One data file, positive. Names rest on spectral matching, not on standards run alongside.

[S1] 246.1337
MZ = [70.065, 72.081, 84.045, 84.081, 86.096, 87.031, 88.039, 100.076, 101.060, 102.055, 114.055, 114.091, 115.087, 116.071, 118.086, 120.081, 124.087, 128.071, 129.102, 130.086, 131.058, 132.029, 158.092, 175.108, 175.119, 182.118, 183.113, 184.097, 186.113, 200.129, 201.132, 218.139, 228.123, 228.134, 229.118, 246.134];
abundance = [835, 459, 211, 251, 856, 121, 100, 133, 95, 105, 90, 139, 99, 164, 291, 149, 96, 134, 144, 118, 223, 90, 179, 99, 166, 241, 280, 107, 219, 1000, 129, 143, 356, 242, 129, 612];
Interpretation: Ion formula C11H20NO5+; adduct and structure open. Likely class: Carboxylic acids and derivatives. (p = 0.98). Retention time: 26 s.
Peak assignments: m/z 70.065 C4H8N+ | m/z 72.081 C4H10N+ | m/z 84.045 C4H6NO+ | m/z 84.081 C5H10N+ | m/z 86.096 C5H12N+ | m/z 88.039 C3H6NO2+ | m/z 100.076 C5H10NO+ | m/z 101.060 C5H9O2+ | m/z 102.055 C4H8NO2+ | m/z 114.055 C5H8NO2+ | m/z 114.091 C6H12NO+ | m/z 116.071 C5H10NO2+ | m/z 118.086 C5H12NO2+ | m/z 120.081 C8H10N+ | m/z 128.071 C6H10NO2+ | m/z 130.086 C6H12NO2+ | m/z 132.029 C4H6NO4+ | m/z 182.118 C10H16NO2+ (CH2O2 + H2O lost) | m/z 184.097 C9H14NO3+ (C2H6O2 lost) | m/z 186.113 C9H16NO3+ (C2H4O2 lost) | m/z 200.129 C10H18NO3+ (CH2O2 lost) | m/z 218.139 C10H20NO4+ (CO lost) | m/z 228.123 C11H18NO4+ (H2O lost) | m/z 246.134 C11H20NO5+ precursor

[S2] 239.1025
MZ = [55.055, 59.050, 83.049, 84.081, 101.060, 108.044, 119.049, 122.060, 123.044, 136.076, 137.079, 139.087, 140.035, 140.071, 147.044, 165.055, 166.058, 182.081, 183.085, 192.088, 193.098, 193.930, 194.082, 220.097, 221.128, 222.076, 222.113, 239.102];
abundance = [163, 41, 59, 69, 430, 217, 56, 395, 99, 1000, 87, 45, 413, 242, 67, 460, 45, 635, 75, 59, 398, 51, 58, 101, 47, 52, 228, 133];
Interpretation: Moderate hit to Gly-Tyr, NCC(=O)NC(Cc1ccc(O)cc1)C(=O)O; C11H14N2O4 as [M+H]+. The formula is firmer than the structure. Class: Organic acids and derivatives > Carboxylic acids and derivatives. Retention time: 27 s.
Peak assignments: m/z 84.081 C5H10N+ | m/z 119.049 C8H7O+ | m/z 123.044 C7H7O2+ | m/z 136.076 C8H10NO+ | m/z 140.035 C6H6NO3+ (C5H9NO lost) | m/z 140.071 C7H10NO2+ (C4H5NO2 lost) | m/z 147.044 C9H7O2+ (C2H8N2O2 lost) | m/z 165.055 C9H9O3+ (C2H6N2O lost) | m/z 182.081 C9H12NO3+ (C2H3NO lost) | m/z 193.098 C10H13N2O2+ (CH2O2 lost) | m/z 194.082 C10H12NO3+ (CH3NO lost) | m/z 222.076 C11H12NO4+ (NH3 lost) | m/z 239.102 C11H15N2O4+ precursor

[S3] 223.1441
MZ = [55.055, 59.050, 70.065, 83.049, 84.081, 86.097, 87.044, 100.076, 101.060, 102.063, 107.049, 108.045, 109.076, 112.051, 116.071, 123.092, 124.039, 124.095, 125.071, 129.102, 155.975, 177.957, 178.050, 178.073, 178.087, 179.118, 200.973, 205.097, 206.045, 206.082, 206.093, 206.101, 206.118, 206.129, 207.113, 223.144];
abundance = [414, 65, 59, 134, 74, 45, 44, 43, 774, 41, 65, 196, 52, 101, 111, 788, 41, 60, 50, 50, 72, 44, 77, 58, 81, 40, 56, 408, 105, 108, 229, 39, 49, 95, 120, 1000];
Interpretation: Ion formula C12H19N2O2+; adduct and structure open. (p = 0.96). Retention time: 27 s.
Peak assignments: m/z 55.055 C4H7+ | m/z 59.050 C3H7O+ | m/z 70.065 C4H8N+ | m/z 83.049 C5H7O+ | m/z 84.081 C5H10N+ | m/z 86.097 C5H12N+ | m/z 87.044 C4H7O2+ | m/z 100.076 C5H10NO+ | m/z 101.060 C5H9O2+ | m/z 107.049 C7H7O+ | m/z 108.045 C6H6NO+ | m/z 109.076 C6H9N2+ | m/z 116.071 C5H10NO2+ | m/z 123.092 C7H11N2+ | m/z 124.039 C6H6NO2+ (C6H13N lost) | m/z 125.071 C6H9N2O+ (C6H10O lost) | m/z 129.102 C6H13N2O+ (C6H6O lost) | m/z 178.087 C10H12NO2+ (C2H7N lost) | m/z 179.118 C10H15N2O+ (C2H4O lost) | m/z 206.118 C12H16NO2+ (NH3 lost) | m/z 207.113 C11H15N2O2+ (CH4 lost) | m/z 223.144 C12H19N2O2+ precursor

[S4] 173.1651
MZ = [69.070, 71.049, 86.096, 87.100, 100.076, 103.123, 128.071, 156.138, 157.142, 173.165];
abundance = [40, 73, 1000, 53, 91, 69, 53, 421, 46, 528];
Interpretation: Likely formula C9H20N2O ([M+H]+, ion C9H21N2O+). Likely class: Carboximidic acids and derivatives. (p = 0.97). Retention time: 29 s.
Peak assignments: m/z 69.070 C5H9+ | m/z 71.049 C4H7O+ | m/z 86.096 C5H12N+ (C4H9NO lost) | m/z 100.076 C5H10NO+ (C4H11N lost) | m/z 103.123 C5H15N2+ (C4H6O lost) | m/z 156.138 C9H18NO+ (NH3 lost) | m/z 173.165 C9H21N2O+ precursor
Ranked candidates for C9H20N2O [M+H]+: N-(5-aminopentyl)butanamide, CCCC(=O)NCCCCCN (in silico): 11% | N-(5-aminopentyl)-2-methylpropanamide, CC(C)C(=O)NCCCCCN: 5% | something else: 84%

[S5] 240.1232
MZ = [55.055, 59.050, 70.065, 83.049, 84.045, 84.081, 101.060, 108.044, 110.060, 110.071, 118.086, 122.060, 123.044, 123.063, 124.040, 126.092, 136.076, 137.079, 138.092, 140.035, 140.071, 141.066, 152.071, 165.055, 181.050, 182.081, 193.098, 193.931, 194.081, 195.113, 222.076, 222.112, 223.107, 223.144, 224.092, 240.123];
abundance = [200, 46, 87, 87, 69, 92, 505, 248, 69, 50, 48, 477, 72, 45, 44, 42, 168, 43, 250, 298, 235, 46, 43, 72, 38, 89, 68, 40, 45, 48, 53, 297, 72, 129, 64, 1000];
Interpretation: Ion formula C12H18NO4+; adduct and structure open. (p = 0.99). Retention time: 29 s.
Peak assignments: m/z 55.055 C4H7+ | m/z 59.050 C3H7O+ | m/z 70.065 C4H8N+ | m/z 83.049 C5H7O+ | m/z 84.045 C4H6NO+ | m/z 84.081 C5H10N+ | m/z 101.060 C5H9O2+ | m/z 108.044 C6H6NO+ | m/z 110.060 C6H8NO+ | m/z 118.086 C5H12NO2+ | m/z 122.060 C7H8NO+ | m/z 123.044 C7H7O2+ | m/z 124.040 C6H6NO2+ | m/z 126.092 C7H12NO+ | m/z 136.076 C8H10NO+ | m/z 138.092 C8H12NO+ | m/z 140.035 C6H6NO3+ | m/z 140.071 C7H10NO2+ | m/z 152.071 C8H10NO2+ (C4H8O2 lost) | m/z 165.055 C9H9O3+ (C3H9NO lost) | m/z 181.050 C9H9O4+ (C3H9N lost) | m/z 182.081 C9H12NO3+ (C3H6O lost) | m/z 194.081 C10H12NO3+ (C2H6O lost) | m/z 222.112 C12H16NO3+ (H2O lost) | m/z 224.092 C11H14NO4+ (CH4 lost) | m/z 240.123 C12H18NO4+ precursor

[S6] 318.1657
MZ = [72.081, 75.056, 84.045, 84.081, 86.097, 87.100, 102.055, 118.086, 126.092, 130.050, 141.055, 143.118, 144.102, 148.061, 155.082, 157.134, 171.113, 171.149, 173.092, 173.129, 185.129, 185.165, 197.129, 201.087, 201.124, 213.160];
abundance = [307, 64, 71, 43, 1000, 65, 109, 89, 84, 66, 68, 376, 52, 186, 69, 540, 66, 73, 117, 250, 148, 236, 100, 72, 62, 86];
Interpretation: Likely formula C13H23N3O6 ([M+H]+, ion C13H24N3O6+). Likely class: Polypeptides. (p = 0.98). Retention time: 29 s.
Peak assignments: m/z 72.081 C4H10N+ | m/z 75.056 C2H7N2O+ | m/z 84.045 C4H6NO+ | m/z 84.081 C5H10N+ | m/z 86.097 C5H12N+ | m/z 102.055 C4H8NO2+ | m/z 118.086 C5H12NO2+ | m/z 126.092 C7H12NO+ | m/z 130.050 C5H8NO3+ | m/z 141.055 C7H9O3+ | m/z 143.118 C7H15N2O+ | m/z 144.102 C7H14NO2+ | m/z 148.061 C5H10NO4+ | m/z 155.082 C7H11N2O2+ | m/z 157.134 C8H17N2O+ | m/z 171.113 C8H15N2O2+ | m/z 171.149 C9H19N2O+ | m/z 173.092 C7H13N2O3+ | m/z 173.129 C8H17N2O2+ | m/z 185.129 C9H17N2O2+ | m/z 185.165 C10H21N2O+ | m/z 197.129 C10H17N2O2+ | m/z 201.087 C8H13N2O4+ | m/z 201.124 C9H17N2O3+ | m/z 213.160 C11H21N2O2+

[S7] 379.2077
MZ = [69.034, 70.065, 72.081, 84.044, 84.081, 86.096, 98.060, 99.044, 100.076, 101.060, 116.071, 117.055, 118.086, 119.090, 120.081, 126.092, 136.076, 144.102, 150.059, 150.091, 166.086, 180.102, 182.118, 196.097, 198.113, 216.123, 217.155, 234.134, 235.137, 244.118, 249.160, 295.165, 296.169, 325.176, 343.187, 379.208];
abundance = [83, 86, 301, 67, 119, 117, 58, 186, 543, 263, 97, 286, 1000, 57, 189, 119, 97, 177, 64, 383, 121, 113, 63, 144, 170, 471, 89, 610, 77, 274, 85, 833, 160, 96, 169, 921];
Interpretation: Likely formula C16H30N2O8 ([M+H]+, ion C16H31N2O8+). (p = 0.99). Retention time: 30 s.
Peak assignments: m/z 69.034 C4H5O+ | m/z 70.065 C4H8N+ | m/z 72.081 C4H10N+ | m/z 84.044 C4H6NO+ | m/z 84.081 C5H10N+ | m/z 86.096 C5H12N+ | m/z 98.060 C5H8NO+ | m/z 99.044 C5H7O2+ | m/z 100.076 C5H10NO+ | m/z 101.060 C5H9O2+ | m/z 116.071 C5H10NO2+ | m/z 117.055 C5H9O3+ | m/z 118.086 C5H12NO2+ | m/z 120.081 C8H10N+ | m/z 126.092 C7H12NO+ | m/z 136.076 C8H10NO+ | m/z 144.102 C7H14NO2+ | m/z 150.091 C9H12NO+ | m/z 166.086 C9H12NO2+ | m/z 180.102 C10H14NO2+ | m/z 182.118 C10H16NO2+ | m/z 196.097 C10H14NO3+ | m/z 198.113 C10H16NO3+ | m/z 216.123 C10H18NO4+ | m/z 217.155 C10H21N2O3+ | m/z 234.134 C10H20NO5+ | m/z 244.118 C11H18NO5+ | m/z 249.160 C14H21N2O2+ | m/z 295.165 C15H23N2O4+ (CH8O4 lost) | m/z 325.176 C16H25N2O5+ (3 H2O lost) | m/z 343.187 C16H27N2O6+ (2 H2O lost) | m/z 379.208 C16H31N2O8+ precursor
Ranked candidates for C16H30N2O8 [M+H]+: CC(C)C(NC(=O)C(NCC(=O)C(O)C(O)C(O)CO)C(C)C)C(=O)O (in silico): 14% | something else: 86%

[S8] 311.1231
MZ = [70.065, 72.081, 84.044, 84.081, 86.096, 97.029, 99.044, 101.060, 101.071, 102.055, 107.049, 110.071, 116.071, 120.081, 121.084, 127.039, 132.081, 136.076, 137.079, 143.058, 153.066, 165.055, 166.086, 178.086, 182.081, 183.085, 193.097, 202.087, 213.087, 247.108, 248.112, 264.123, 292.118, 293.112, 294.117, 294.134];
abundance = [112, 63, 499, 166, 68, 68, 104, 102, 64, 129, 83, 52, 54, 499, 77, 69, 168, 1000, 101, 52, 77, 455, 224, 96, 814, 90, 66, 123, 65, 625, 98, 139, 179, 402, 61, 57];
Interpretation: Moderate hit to alpha-Glutamyl-Tyrosine, C(N)(CCC(=O)O)C(=O)NC(Cc1ccc(O)cc1)C(=O)O; C14H18N2O6 as [M+H]+. The formula is firmer than the structure. Belongs to Carboxylic acids and derivatives. Retention time: 30 s.
Peak assignments: m/z 84.044 C4H6NO+ | m/z 84.081 C5H10N+ | m/z 86.096 C5H12N+ | m/z 101.071 C4H9N2O+ | m/z 102.055 C4H8NO2+ | m/z 107.049 C7H7O+ | m/z 116.071 C5H10NO2+ | m/z 120.081 C8H10N+ | m/z 136.076 C8H10NO+ | m/z 153.066 C7H9N2O2+ | m/z 165.055 C9H9O3+ | m/z 166.086 C9H12NO2+ | m/z 182.081 C9H12NO3+ | m/z 202.087 C12H12NO2+ | m/z 247.108 C13H15N2O3+ (CH2O2 + H2O lost) | m/z 293.112 C14H17N2O5+ (H2O lost)

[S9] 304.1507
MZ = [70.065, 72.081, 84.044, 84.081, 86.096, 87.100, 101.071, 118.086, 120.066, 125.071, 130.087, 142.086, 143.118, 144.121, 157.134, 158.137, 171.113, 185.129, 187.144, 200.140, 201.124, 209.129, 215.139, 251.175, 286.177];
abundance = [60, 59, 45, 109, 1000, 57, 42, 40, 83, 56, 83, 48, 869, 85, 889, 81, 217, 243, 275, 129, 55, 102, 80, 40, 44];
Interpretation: Likely formula C12H21N3O6 ([M+H]+, ion C12H22N3O6+). (p = 0.98). Retention time: 30 s.
Peak assignments: m/z 70.065 C4H8N+ | m/z 72.081 C4H10N+ | m/z 84.044 C4H6NO+ | m/z 84.081 C5H10N+ | m/z 86.096 C5H12N+ | m/z 101.071 C4H9N2O+ | m/z 118.086 C5H12NO2+ | m/z 120.066 C4H10NO3+ | m/z 125.071 C6H9N2O+ | m/z 130.087 C6H12NO2+ | m/z 142.086 C7H12NO2+ | m/z 143.118 C7H15N2O+ | m/z 157.134 C8H17N2O+ | m/z 171.113 C8H15N2O2+ | m/z 185.129 C9H17N2O2+ | m/z 187.144 C9H19N2O2+ | m/z 200.140 C9H18N3O2+ | m/z 201.124 C9H17N2O3+ | m/z 209.129 C11H17N2O2+ (CH5NO4 lost) | m/z 215.139 C10H19N2O3+ (C2H3NO3 lost)
Ranked candidates for C12H21N3O6 [M+H]+: Gly-Ile-Asp, CCC(C)C(NC(=O)CN)C(=O)NC(CC(=O)O)C(=O)O: 10% | Gly-Leu-Asp, CC(C)CC(NC(=O)CN)C(=O)NC(CC(=O)O)C(=O)O: 6% | something else: 84%

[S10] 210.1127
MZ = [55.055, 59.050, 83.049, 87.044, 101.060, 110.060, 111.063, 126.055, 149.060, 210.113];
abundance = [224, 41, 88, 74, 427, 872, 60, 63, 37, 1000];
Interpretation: Ion formula C11H16NO3+; adduct and structure open. (p = 0.99). Retention time: 31 s.
Peak assignments: m/z 55.055 C4H7+ | m/z 59.050 C3H7O+ | m/z 83.049 C5H7O+ | m/z 87.044 C4H7O2+ | m/z 101.060 C5H9O2+ | m/z 110.060 C6H8NO+ | m/z 126.055 C6H8NO2+ (C5H8O lost) | m/z 149.060 C9H9O2+ (C2H7NO lost) | m/z 210.113 C11H16NO3+ precursor

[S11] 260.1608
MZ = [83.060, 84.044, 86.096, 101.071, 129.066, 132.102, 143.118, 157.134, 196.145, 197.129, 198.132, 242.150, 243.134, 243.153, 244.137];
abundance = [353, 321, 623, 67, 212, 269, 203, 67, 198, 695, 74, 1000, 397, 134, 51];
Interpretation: Likely formula C11H21N3O4 ([M+H]+, ion C11H22N3O4+). Likely class: Carboxylic acids and derivatives. (p = 1.00). Retention time: 31 s.
Peak assignments: m/z 83.060 C4H7N2+ | m/z 84.044 C4H6NO+ | m/z 86.096 C5H12N+ | m/z 101.071 C4H9N2O+ | m/z 129.066 C5H9N2O2+ | m/z 132.102 C6H14NO2+ | m/z 143.118 C7H15N2O+ | m/z 157.134 C8H17N2O+ | m/z 196.145 C10H18N3O+ (CH2O2 + H2O lost) | m/z 197.129 C10H17N2O2+ (CH5NO2 lost) | m/z 242.150 C11H20N3O3+ (H2O lost) | m/z 243.134 C11H19N2O4+ (NH3 lost)
Ranked candidates for C11H21N3O4 [M+H]+: Gln-Ile, CCC(C)C(NC(=O)C(N)CCC(N)=O)C(=O)O: 10% | Gln-Leu, CC(C)CC(NC(=O)C(N)CCC(N)=O)C(=O)O: 6% | something else: 84%

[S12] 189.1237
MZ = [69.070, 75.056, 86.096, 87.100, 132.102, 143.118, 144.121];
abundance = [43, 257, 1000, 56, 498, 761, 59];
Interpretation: Likely formula C8H16N2O3 ([M+H]+, ion C8H17N2O3+). Likely class: Carboxylic acids and derivatives. (p = 0.96). Retention time: 33 s.
Peak assignments: m/z 69.070 C5H9+ | m/z 75.056 C2H7N2O+ | m/z 86.096 C5H12N+ | m/z 132.102 C6H14NO2+ (C2H3NO lost) | m/z 143.118 C7H15N2O+ (CH2O2 lost)
Ranked candidates for C8H16N2O3 [M+H]+: Gly-Ile, CCC(C)C(NC(=O)CN)C(=O)O: 15% | Gly-Leu, CC(C)CC(NC(=O)CN)C(=O)O: 12% | something else: 73%

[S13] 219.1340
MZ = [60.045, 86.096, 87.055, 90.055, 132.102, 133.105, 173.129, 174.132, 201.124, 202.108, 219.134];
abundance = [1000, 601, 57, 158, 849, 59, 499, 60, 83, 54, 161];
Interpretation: C9H18N2O4, seen as [M+H]+. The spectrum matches Serylleucine, CC(C)CC(NC(=O)C(N)CO)C(=O)O (MSI level 2). Isomers are not excluded. Compound class: Carboxylic acids and derivatives. Retention time: 34 s.
Peak assignments: m/z 60.045 C2H6NO+ | m/z 86.096 C5H12N+ | m/z 87.055 C3H7N2O+ | m/z 90.055 C3H8NO2+ | m/z 132.102 C6H14NO2+ (C3H5NO2 lost) | m/z 173.129 C8H17N2O2+ (CH2O2 lost) | m/z 201.124 C9H17N2O3+ (H2O lost) | m/z 202.108 C9H16NO4+ (NH3 lost) | m/z 219.134 C9H19N2O4+ precursor

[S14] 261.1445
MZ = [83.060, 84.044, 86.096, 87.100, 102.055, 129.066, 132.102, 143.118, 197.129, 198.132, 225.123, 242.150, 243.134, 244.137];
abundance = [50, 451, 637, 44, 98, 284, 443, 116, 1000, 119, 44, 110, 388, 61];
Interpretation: Likely formula C11H20N2O5 ([M+H]+, ion C11H21N2O5+). Likely class: Carboxylic acids and derivatives. (p = 0.99). Retention time: 35 s.
Peak assignments: m/z 83.060 C4H7N2+ | m/z 84.044 C4H6NO+ | m/z 86.096 C5H12N+ | m/z 102.055 C4H8NO2+ | m/z 129.066 C5H9N2O2+ | m/z 132.102 C6H14NO2+ | m/z 143.118 C7H15N2O+ | m/z 197.129 C10H17N2O2+ (CH2O2 + H2O lost) | m/z 225.123 C11H17N2O3+ (2 H2O lost) | m/z 243.134 C11H19N2O4+ (H2O lost)
Ranked candidates for C11H20N2O5 [M+H]+: glutamylisoleucine, CCC(C)C(NC(=O)C(N)CCC(=O)O)C(=O)O: 43% | Glu-Leu, CC(C)CC(NC(=O)C(N)CCC(=O)O)C(=O)O: 3% | gamma-Glu-Ile, CCC(C)C(NC(=O)CCC(N)C(=O)O)C(=O)O: 3% | something else: 51%

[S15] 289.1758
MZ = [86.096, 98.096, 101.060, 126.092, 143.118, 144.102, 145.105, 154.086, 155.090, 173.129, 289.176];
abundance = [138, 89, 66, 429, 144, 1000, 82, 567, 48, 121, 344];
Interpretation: Likely formula C13H24N2O5 ([M+H]+, ion C13H25N2O5+). Likely class: Carboxylic acids and derivatives. (p = 0.96). Retention time: 35 s.
Peak assignments: m/z 86.096 C5H12N+ | m/z 98.096 C6H12N+ | m/z 101.060 C5H9O2+ | m/z 126.092 C7H12NO+ | m/z 143.118 C7H15N2O+ | m/z 144.102 C7H14NO2+ | m/z 154.086 C8H12NO2+ | m/z 173.129 C8H17N2O2+ | m/z 289.176 C13H25N2O5+ precursor

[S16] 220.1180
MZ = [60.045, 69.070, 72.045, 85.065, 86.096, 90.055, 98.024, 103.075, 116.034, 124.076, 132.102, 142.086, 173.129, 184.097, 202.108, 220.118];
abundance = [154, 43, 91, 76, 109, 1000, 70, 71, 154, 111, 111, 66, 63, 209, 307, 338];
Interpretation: Neutral formula C9H17NO5 ([M+H]+); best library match pantothenic acid, SMILES CC(C)(CO)C(O)C(=O)NCCC(=O)O. Belongs to Organooxygen compounds. Retention time: 35 s.
Peak assignments: m/z 69.070 C5H9+ | m/z 72.045 C3H6NO+ | m/z 85.065 C5H9O+ | m/z 86.096 C5H12N+ | m/z 90.055 C3H8NO2+ | m/z 98.024 C4H4NO2+ | m/z 103.075 C5H11O2+ (piece *C(O)C(C)(C)CO) | m/z 116.034 C4H6NO3+ (piece *C(=O)NCCC(=O)O) | m/z 124.076 C7H10NO+ (C2H8O4 lost) | m/z 142.086 C7H12NO2+ (C2H6O3 lost) | m/z 184.097 C9H14NO3+ (2 H2O lost) | m/z 202.108 C9H16NO4+ (H2O lost) | m/z 220.118 C9H18NO5+ precursor

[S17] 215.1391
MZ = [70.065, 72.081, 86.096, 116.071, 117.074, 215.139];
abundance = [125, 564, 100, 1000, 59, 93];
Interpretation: [M+H]+ of Valylproline (C10H18N2O3); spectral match. CC(C)C(N)C(=O)N1CCCC1C(=O)O. Compound class: Carboxylic acids and derivatives. Retention time: 36 s.
Peak assignments: m/z 70.065 C4H8N+ pyrrolinium (proline/pyrrolidine immonium) | m/z 72.081 C4H10N+ valine immonium | m/z 86.096 C5H12N+ | m/z 116.071 C5H10NO2+ (piece *N1CCCC1C(=O)O) | m/z 215.139 C10H19N2O3+ precursor

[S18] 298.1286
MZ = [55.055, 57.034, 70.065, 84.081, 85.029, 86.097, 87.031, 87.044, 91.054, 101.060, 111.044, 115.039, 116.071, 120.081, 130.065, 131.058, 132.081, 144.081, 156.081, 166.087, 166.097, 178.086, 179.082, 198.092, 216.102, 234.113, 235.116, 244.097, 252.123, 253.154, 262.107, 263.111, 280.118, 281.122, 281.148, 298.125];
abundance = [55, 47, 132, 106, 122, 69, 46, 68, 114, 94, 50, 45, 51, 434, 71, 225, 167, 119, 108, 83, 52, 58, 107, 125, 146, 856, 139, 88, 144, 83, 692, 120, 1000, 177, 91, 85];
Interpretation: Likely formula C14H19NO6 ([M+H]+, ion C14H20NO6+). Likely class: Carboxylic acids and derivatives. (p = 0.95). Retention time: 36 s.
Peak assignments: m/z 55.055 C4H7+ | m/z 57.034 C3H5O+ | m/z 70.065 C4H8N+ | m/z 84.081 C5H10N+ | m/z 85.029 C4H5O2+ | m/z 86.097 C5H12N+ | m/z 87.044 C4H7O2+ | m/z 91.054 C7H7+ | m/z 101.060 C5H9O2+ | m/z 111.044 C6H7O2+ | m/z 115.039 C5H7O3+ | m/z 116.071 C5H10NO2+ | m/z 120.081 C8H10N+ | m/z 130.065 C9H8N+ | m/z 132.081 C9H10N+ | m/z 144.081 C10H10N+ | m/z 156.081 C11H10N+ | m/z 166.087 C9H12NO2+ | m/z 178.086 C10H12NO2+ | m/z 198.092 C13H12NO+ | m/z 216.102 C13H14NO2+ (CH6O4 lost) | m/z 234.113 C13H16NO3+ (CH2O2 + H2O lost) | m/z 244.097 C14H14NO3+ (3 H2O lost) | m/z 252.123 C13H18NO4+ (CH2O2 lost) | m/z 262.107 C14H16NO4+ (2 H2O lost) | m/z 280.118 C14H18NO5+ (H2O lost)
Ranked candidates for C14H19NO6 [M+H]+: O=C(O)C(Cc1ccccc1)NCC1(O)OCC(O)C1O: 24% | O=C(O)C(Cc1ccccc1)NCC(=O)C(O)C(O)CO: 19% | something else: 57%

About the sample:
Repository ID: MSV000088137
